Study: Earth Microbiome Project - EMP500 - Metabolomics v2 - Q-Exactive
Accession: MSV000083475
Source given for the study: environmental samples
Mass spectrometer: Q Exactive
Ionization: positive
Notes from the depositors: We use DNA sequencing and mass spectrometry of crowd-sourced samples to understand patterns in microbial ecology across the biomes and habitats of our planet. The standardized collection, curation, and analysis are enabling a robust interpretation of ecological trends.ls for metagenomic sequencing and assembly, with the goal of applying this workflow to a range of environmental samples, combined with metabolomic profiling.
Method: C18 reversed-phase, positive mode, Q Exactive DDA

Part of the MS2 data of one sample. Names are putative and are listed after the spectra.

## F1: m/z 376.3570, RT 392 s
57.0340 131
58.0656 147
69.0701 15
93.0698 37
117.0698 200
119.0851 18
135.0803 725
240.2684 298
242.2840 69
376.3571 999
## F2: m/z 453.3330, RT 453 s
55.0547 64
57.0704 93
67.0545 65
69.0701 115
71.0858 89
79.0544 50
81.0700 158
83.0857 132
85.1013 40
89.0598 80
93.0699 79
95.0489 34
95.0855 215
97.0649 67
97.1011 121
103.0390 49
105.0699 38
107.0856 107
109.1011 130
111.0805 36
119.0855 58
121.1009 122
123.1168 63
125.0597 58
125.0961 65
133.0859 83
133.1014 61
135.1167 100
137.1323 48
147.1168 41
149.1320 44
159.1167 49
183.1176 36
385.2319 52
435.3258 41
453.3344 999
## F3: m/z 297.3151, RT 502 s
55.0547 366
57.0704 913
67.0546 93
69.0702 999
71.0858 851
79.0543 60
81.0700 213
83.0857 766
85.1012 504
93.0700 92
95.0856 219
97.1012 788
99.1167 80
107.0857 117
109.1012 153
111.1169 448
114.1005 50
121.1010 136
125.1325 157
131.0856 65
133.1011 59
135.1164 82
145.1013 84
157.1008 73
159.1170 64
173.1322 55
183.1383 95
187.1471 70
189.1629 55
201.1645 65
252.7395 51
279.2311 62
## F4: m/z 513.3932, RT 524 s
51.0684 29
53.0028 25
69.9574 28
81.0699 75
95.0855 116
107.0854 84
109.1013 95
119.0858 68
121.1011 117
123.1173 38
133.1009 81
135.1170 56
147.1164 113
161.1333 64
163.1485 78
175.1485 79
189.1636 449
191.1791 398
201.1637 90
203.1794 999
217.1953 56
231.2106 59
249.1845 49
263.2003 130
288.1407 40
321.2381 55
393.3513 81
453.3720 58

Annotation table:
F1 (376.3570): Likely formula C25H46NO ([M]+, ion C25H46NO+). Likely class: Benzene and substituted derivatives. (p = 0.95).
Candidates for C25H46NO [M]+, with the chance of each: 23% CCCCCCCCCCCCCC[N+](C)(C)C(C)C(O)c1ccccc1 (in silico); 77% other
Annotated peaks: 57.0340 C3H5O+; 58.0656 C3H8N+; 93.0698 C7H9+; 117.0698 C9H9+; 135.0803 C9H11O+; 240.2684 C16H34N+ (loss of C9H12O); 242.2840 C16H36N+ (loss of C9H10O); 376.3571 C25H46NO+ (precursor)
F2 (453.3330): Formula C28H46O3 ([M+Na]+), rings plus double bonds: 6. No structure assigned.
Annotated peaks: 55.0547 C4H7+; 57.0704 C4H9+; 67.0545 C5H7+; 69.0701 C5H9+; 71.0858 C5H11+; 79.0544 C6H7+; 81.0700 C6H9+; 83.0857 C6H11+; 85.1013 C6H13+; 93.0699 C7H9+; 95.0489 C6H7O+; 95.0855 C7H11+; 97.0649 C6H9O+; 97.1011 C7H13+; 103.0390 C4H7O3+; 105.0699 C8H9+; 107.0856 C8H11+; 109.1011 C8H13+; 111.0805 C7H11O+; 119.0855 C9H11+; 123.1168 C9H15+; 125.0597 C7H9O2+; 125.0961 C8H13O+; 133.1014 C10H13+; 135.1167 C10H15+; 137.1323 C10H17+; 147.1168 C11H15+; 149.1320 C11H17+; 159.1167 C12H15+; 183.1176 C14H15+; 453.3344 C28H46NaO3+ (precursor)
F3 (297.3151): Ion formula C20H41O+; adduct and structure open.
Candidates for C20H40O [M+H]+, with the chance of each: 30% phytol, CC(=CCO)CCCC(C)CCCC(C)CCCC(C)C; 70% other
Annotated peaks: 55.0547 C4H7+; 57.0704 C4H9+; 67.0546 C5H7+; 69.0702 C5H9+; 71.0858 C5H11+; 81.0700 C6H9+; 83.0857 C6H11+; 85.1012 C6H13+; 95.0856 C7H11+; 97.1012 C7H13+; 99.1167 C7H15+ (loss of C13H26O); 109.1012 C8H13+ (loss of C12H28O); 111.1169 C8H15+ (loss of C12H26O); 125.1325 C9H17+ (loss of C11H24O)
F4 (513.3932): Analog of Ursolic acid 3-acetate (CC(=O)OC1CCC2(C)C(CCC3(C)C2CC=C2C4C(C)C(C)CCC4(C(=O)O)CCC23C)C1(C)C); mass difference +14.0157, +CH2. Ion C33H53O4+, neutral C33H52O4. Most simply one more CH2 (methylated form or homolog), position undetermined. The scaffold is a hypothesis.
Annotated peaks: 81.0699 C6H9+; 95.0855 C7H11+; 107.0854 C8H11+; 109.1013 C8H13+; 119.0858 C9H11+; 123.1173 C9H15+; 133.1009 C10H13+; 135.1170 C10H15+; 147.1164 C11H15+; 161.1333 C12H17+; 163.1485 C12H19+; 175.1485 C13H19+; 189.1636 C14H21+; 191.1791 C14H23+; 201.1637 C15H21+; 203.1794 C15H23+; 217.1953 C16H25+; 231.2106 C17H27+; 249.1845 C16H25O2+; 263.2003 C17H27O2+; 393.3513 C29H45+ (loss of C4H8O4); 453.3720 C31H49O2+ (loss of C2H4O2)
